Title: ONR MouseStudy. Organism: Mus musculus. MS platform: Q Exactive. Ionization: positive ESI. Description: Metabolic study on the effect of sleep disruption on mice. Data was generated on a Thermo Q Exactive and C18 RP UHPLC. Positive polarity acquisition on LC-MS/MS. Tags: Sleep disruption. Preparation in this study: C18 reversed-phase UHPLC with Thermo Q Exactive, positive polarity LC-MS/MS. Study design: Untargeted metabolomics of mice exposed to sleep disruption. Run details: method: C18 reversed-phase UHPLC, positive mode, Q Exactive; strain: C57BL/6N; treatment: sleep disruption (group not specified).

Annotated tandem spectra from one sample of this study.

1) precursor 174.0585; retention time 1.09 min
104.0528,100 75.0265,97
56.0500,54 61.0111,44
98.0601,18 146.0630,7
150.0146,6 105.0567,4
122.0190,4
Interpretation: Composition C7H12NO2S+; not identified further. Estimated probability 1.00.
Fragment ions: 146.0630 C6H12NOS+ loss of CO | 104.0528 C4H10NS+ loss of C3H2O2 | 98.0601 C5H8NO+ loss of C2H4OS | 75.0265 C3H7S+ loss of C4H5NO2 | 61.0111 C2H5S+ | 56.0500 C3H6N+

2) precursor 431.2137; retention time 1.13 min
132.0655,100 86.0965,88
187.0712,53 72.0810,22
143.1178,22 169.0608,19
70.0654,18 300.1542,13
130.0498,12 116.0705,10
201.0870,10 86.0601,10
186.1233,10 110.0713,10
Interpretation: Likely formula C18H30N4O8 ([M+H]+, ion C18H31N4O8+). Class: Carboxylic acids and derivatives. Estimated probability 0.96.
Fragment ions: 300.1542 C13H22N3O5+ | 201.0870 C8H13N2O4+ | 187.0712 C7H11N2O4+ | 186.1233 C8H16N3O2+ | 169.0608 C7H9N2O3+ | 143.1178 C7H15N2O+ | 132.0655 C5H10NO3+ | 130.0498 C5H8NO3+ | 116.0705 C5H10NO2+ | 110.0713 C5H8N3+ | 86.0965 C5H12N+ | 86.0601 C4H8NO+ | 72.0810 C4H10N+ | 70.0654 C4H8N+

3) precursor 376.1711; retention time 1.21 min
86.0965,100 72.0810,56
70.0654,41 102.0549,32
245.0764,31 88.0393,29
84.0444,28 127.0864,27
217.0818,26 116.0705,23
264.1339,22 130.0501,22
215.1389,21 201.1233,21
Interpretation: Likely formula C15H25N3O8 ([M+H]+, ion C15H26N3O8+). Estimated probability 0.98.
Fragment ions: 264.1339 C13H18N3O3+ | 245.0764 C9H13N2O6+ | 217.0818 C8H13N2O5+ | 215.1389 C10H19N2O3+ | 201.1233 C9H17N2O3+ | 130.0501 C5H8NO3+ | 127.0864 C6H11N2O+ | 116.0705 C5H10NO2+ | 102.0549 C4H8NO2+ | 88.0393 C3H6NO2+ | 86.0965 C5H12N+ | 84.0444 C4H6NO+ | 72.0810 C4H10N+ | 70.0654 C4H8N+
Structure candidates for C15H25N3O8 [M+H]+, most likely first: 0.06 Asp-Glu-Ile, CCC(C)C(NC(=O)C(CCC(=O)O)NC(=O)C(N)CC(=O)O)C(=O)O | 0.05 Leu-Asp-Glu, CC(C)CC(N)C(=O)NC(CC(=O)O)C(=O)NC(CCC(=O)O)C(=O)O | 0.89 something else

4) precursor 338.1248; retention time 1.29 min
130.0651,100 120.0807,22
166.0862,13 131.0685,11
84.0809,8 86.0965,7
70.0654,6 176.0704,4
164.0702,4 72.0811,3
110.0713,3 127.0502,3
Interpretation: Likely formula C16H19NO7 ([M+H]+, ion C16H20NO7+). Estimated probability 0.95.
Fragment ions: 176.0704 C10H10NO2+ | 166.0862 C9H12NO2+ | 130.0651 C9H8N+ | 120.0807 C8H10N+ | 86.0965 C5H12N+ | 84.0809 C5H10N+ | 70.0654 C4H8N+
Structure candidates for C16H19NO7 [M+H]+, most likely first: 0.22 1-DL-(Indole-3-acetyl)-myo-inositol, O=C(Cc1c[nH]c2ccccc12)OC1C(O)C(O)C(O)C(O)C1O | 0.11 Iaa-glucose, O=C(Cc1c[nH]c2ccccc12)OC1OC(CO)C(O)C(O)C1O | 0.67 something else

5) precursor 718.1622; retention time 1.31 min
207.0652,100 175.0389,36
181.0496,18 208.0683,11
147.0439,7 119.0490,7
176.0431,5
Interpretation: Not annotated.

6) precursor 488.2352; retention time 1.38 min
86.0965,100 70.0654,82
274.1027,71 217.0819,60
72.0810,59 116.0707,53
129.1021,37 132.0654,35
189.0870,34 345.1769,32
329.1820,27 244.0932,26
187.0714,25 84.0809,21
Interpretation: Likely formula C20H33N5O9 ([M+H]+, ion C20H34N5O9+). Estimated probability 0.97.
Fragment ions: 345.1769 C14H25N4O6+ | 274.1027 C10H16N3O6+ | 244.0932 C9H14N3O5+ | 217.0819 C8H13N2O5+ | 189.0870 C7H13N2O4+ | 187.0714 C7H11N2O4+ | 132.0654 C5H10NO3+ | 129.1021 C6H13N2O+ | 116.0707 C5H10NO2+ | 86.0965 C5H12N+ | 84.0809 C5H10N+ | 72.0810 C4H10N+ | 70.0654 C4H8N+
Structure candidates for C20H33N5O9 [M+H]+, most likely first: 0.15 CC(C)C(NC(=O)CNC(=O)C(CCC(=O)O)NC(=O)C(N)CO)C(=O)N1CCCC1C(=O)O (in silico) | 0.85 something else

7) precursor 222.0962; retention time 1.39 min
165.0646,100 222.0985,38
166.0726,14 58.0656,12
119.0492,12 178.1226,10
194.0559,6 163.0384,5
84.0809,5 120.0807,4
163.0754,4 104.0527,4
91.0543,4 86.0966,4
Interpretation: Not annotated.

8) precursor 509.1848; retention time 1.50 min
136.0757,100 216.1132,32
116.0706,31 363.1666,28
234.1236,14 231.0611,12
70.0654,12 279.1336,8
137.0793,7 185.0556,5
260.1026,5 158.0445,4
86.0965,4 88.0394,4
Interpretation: Likely formula C22H28N4O10 ([M+H]+, ion C22H29N4O10+). Estimated probability 0.97.
Fragment ions: 279.1336 C14H19N2O4+ | 260.1026 C13H14N3O3+ | 234.1236 C12H16N3O2+ | 231.0611 C8H11N2O6+ | 216.1132 C12H14N3O+ | 185.0556 C7H9N2O4+ | 158.0445 C6H8NO4+ | 136.0757 C8H10NO+ | 116.0706 C5H10NO2+ | 88.0394 C3H6NO2+ | 86.0965 C5H12N+ | 70.0654 C4H8N+
Structure candidates for C22H28N4O10 [M+H]+, most likely first: 0.19 NC(CC(=O)O)C(=O)NC(CC(=O)O)C(=O)NC(Cc1ccc(O)cc1)C(=O)N1CCCC1C(=O)O (in silico) | 0.81 something else

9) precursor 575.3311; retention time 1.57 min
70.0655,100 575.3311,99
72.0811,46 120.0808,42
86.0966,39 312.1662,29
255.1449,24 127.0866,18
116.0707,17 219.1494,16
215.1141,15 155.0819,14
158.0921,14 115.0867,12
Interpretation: Likely formula C27H42N8O6 ([M+H]+, ion C27H43N8O6+). Class: Polypeptides. Estimated probability 0.90.
Fragment ions: 575.3311 precursor | 312.1662 C13H22N5O4+ | 255.1449 C11H19N4O3+ | 219.1494 C13H19N2O+ | 215.1141 C8H15N4O3+ | 158.0921 C6H12N3O2+ | 155.0819 C7H11N2O2+ | 127.0866 C6H11N2O+ | 120.0808 C8H10N+ | 116.0707 C5H10NO2+ | 115.0867 C5H11N2O+ | 86.0966 C5H12N+ | 72.0811 C4H10N+ | 70.0655 C4H8N+

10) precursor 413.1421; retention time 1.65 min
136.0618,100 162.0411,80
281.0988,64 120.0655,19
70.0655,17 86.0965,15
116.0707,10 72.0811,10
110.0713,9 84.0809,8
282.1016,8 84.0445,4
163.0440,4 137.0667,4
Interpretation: Level 3: C15H20N6O8 | [M+H]+ | N6-Threonylcarbamoyladenosine or isomer | CC(O)C(NC(=O)Nc1ncnc2c1ncn2C1OC(CO)C(O)C1O)C(=O)O.
Fragment ions: 281.0988 C10H13N6O4+ | 162.0411 C6H4N5O+ | 136.0618 C5H6N5+ | 120.0655 C4H10NO3+

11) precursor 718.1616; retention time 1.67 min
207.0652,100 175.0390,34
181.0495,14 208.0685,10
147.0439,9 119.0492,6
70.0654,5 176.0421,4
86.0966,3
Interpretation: No annotation.

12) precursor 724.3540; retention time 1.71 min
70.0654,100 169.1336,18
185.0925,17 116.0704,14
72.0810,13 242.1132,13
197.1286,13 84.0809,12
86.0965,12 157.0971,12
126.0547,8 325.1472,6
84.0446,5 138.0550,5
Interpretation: Composition C32H50N7O12+; not identified further. Class: Polypeptides. Estimated probability 0.95.
Fragment ions: 325.1472 C9H21N6O7+ | 242.1132 C10H16N3O4+ | 197.1286 C10H17N2O2+ | 185.0925 C8H13N2O3+ | 169.1336 C9H17N2O+ | 157.0971 C7H13N2O2+ | 138.0550 C7H8NO2+ | 126.0547 C6H8NO2+ | 116.0704 C5H10NO2+ | 86.0965 C5H12N+ | 84.0809 C5H10N+ | 84.0446 C4H6NO+ | 72.0810 C4H10N+ | 70.0654 C4H8N+

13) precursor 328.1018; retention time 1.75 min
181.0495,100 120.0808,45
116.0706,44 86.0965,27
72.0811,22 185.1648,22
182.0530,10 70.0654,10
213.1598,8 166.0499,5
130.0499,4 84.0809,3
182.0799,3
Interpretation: Likely formula C14H17NO8 ([M+H]+, ion C14H18NO8+). Estimated probability 0.99.
Fragment ions: 181.0495 C9H9O4+ | 166.0499 C8H8NO3+ | 120.0808 C8H10N+ | 116.0706 C5H10NO2+ | 86.0965 C5H12N+ | 72.0811 C4H10N+ | 70.0654 C4H8N+
Structure candidates for C14H17NO8 [M+H]+, most likely first: 0.21 COc1cc(C(=O)NC(CCC(=O)O)C(=O)O)cc(OC)c1O (in silico) | 0.79 something else

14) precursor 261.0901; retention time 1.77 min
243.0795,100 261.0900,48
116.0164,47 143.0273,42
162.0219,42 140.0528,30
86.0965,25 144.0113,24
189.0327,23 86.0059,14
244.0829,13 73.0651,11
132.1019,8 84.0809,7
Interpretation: Composition C10H17N2O4S+; not identified further. Class: Carboxylic acids and derivatives. Estimated probability 0.92.
Fragment ions: 261.0900 precursor | 243.0795 C10H15N2O3S+ loss of H2O | 189.0327 C6H9N2O3S+ loss of C4H8O | 162.0219 C5H8NO3S+ loss of C5H9NO | 144.0113 C5H6NO2S+ | 143.0273 C5H7N2OS+ | 140.0528 C7H10NS+ | 132.1019 C6H14NO2+ | 116.0164 C4H6NOS+ | 86.0965 C5H12N+ | 86.0059 C3H4NS+ | 84.0809 C5H10N+ | 73.0651 C4H9O+

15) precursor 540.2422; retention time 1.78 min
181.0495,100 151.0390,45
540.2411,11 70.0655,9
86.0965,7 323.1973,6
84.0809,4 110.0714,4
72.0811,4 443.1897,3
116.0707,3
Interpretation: Likely formula C25H35N5O7 ([M+Na]+, ion C25H35N5NaO7+). Another ion of the same compound would help confirm this. Estimated probability 0.92.
Fragment ions: 540.2411 precursor | 151.0390 C8H7O3+ | 86.0965 C5H12N+ | 84.0809 C5H10N+ | 70.0655 C4H8N+

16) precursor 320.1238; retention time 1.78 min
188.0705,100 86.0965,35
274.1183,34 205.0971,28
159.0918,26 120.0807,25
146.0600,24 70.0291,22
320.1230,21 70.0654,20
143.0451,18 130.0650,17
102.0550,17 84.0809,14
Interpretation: Likely formula C15H17N3O5 ([M+H]+, ion C15H18N3O5+). Class: Carboxylic acids and derivatives. Estimated probability 0.96.
Fragment ions: 320.1230 precursor | 274.1183 C14H16N3O3+ loss of CH2O2 | 205.0971 C11H13N2O2+ | 188.0705 C11H10NO2+ | 159.0918 C10H11N2+ | 146.0600 C9H8NO+ | 143.0451 C5H7N2O3+ | 130.0650 C9H8N+ | 120.0807 C8H10N+ | 102.0550 C4H8NO2+ | 86.0965 C5H12N+ | 84.0809 C5H10N+ | 70.0654 C4H8N+ | 70.0291 C3H4NO+
Structure candidates for C15H17N3O5 [M+H]+, most likely first: 0.48 aspartyltryptophan, NC(CC(=O)O)C(=O)NC(Cc1c[nH]c2ccccc12)C(=O)O | 0.52 something else

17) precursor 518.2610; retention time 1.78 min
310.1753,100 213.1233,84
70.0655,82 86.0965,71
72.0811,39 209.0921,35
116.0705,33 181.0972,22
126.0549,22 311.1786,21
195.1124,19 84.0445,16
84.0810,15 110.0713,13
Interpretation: Likely formula C25H35N5O7 ([M+H]+, ion C25H36N5O7+). Estimated probability 0.96.
Fragment ions: 310.1753 C15H24N3O4+ | 213.1233 C10H17N2O3+ | 209.0921 C10H13N2O3+ | 195.1124 C10H15N2O2+ | 181.0972 C9H13N2O2+ | 126.0549 C6H8NO2+ | 116.0705 C5H10NO2+ | 110.0713 C5H8N3+ | 86.0965 C5H12N+ | 84.0810 C5H10N+ | 84.0445 C4H6NO+ | 72.0811 C4H10N+ | 70.0655 C4H8N+

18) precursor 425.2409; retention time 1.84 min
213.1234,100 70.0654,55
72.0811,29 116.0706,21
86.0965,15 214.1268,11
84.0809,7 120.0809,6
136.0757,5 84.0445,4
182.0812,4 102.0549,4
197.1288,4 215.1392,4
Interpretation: Composition C20H33N4O6+; not identified further. Class: Polypeptides. Estimated probability 0.99.
Fragment ions: 213.1234 C10H17N2O3+ | 197.1288 C10H17N2O2+ | 182.0812 C9H12NO3+ | 136.0757 C8H10NO+ | 120.0809 C8H10N+ | 116.0706 C5H10NO2+ | 102.0549 C4H8NO2+ | 86.0965 C5H12N+ | 84.0809 C5H10N+ | 84.0445 C4H6NO+ | 72.0811 C4H10N+ | 70.0654 C4H8N+

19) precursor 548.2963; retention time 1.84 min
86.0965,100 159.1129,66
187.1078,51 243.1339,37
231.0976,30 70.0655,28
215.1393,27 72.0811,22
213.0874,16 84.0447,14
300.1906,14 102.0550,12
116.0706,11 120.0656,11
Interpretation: Likely formula C23H41N5O10 ([M+H]+, ion C23H42N5O10+). Class: Carboxylic acids and derivatives. Estimated probability 0.93.
Fragment ions: 300.1906 C14H26N3O4+ | 243.1339 C11H19N2O4+ | 231.0976 C9H15N2O5+ | 215.1393 C10H19N2O3+ | 213.0874 C9H13N2O4+ | 187.1078 C8H15N2O3+ | 159.1129 C7H15N2O2+ | 120.0656 C4H10NO3+ | 116.0706 C5H10NO2+ | 102.0550 C4H8NO2+ | 86.0965 C5H12N+ | 84.0447 C4H6NO+ | 72.0811 C4H10N+ | 70.0655 C4H8N+
Structure candidates for C23H41N5O10 [M+H]+, most likely first: 0.14 CC(C)CC(NC(=O)C(NC(=O)C(N)CO)C(C)C)C(=O)NC(CCC(=O)O)C(=O)NC(C(=O)O)C(C)O (in silico) | 0.86 something else

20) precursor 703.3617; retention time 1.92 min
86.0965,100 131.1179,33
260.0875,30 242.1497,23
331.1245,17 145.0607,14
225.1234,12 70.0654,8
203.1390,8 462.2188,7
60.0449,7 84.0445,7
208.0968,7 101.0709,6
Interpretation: Likely formula C29H50N8O12 ([M+H]+, ion C29H51N8O12+). Estimated probability 0.92.
Fragment ions: 462.2188 C18H32N5O9+ | 260.0875 C9H14N3O6+ | 242.1497 C11H20N3O3+ | 225.1234 C11H17N2O3+ | 208.0968 C11H14NO3+ | 203.1390 C9H19N2O3+ | 145.0607 C5H9N2O3+ | 131.1179 C6H15N2O+ | 101.0709 C4H9N2O+ | 86.0965 C5H12N+ | 84.0445 C4H6NO+ | 70.0654 C4H8N+ | 60.0449 C2H6NO+
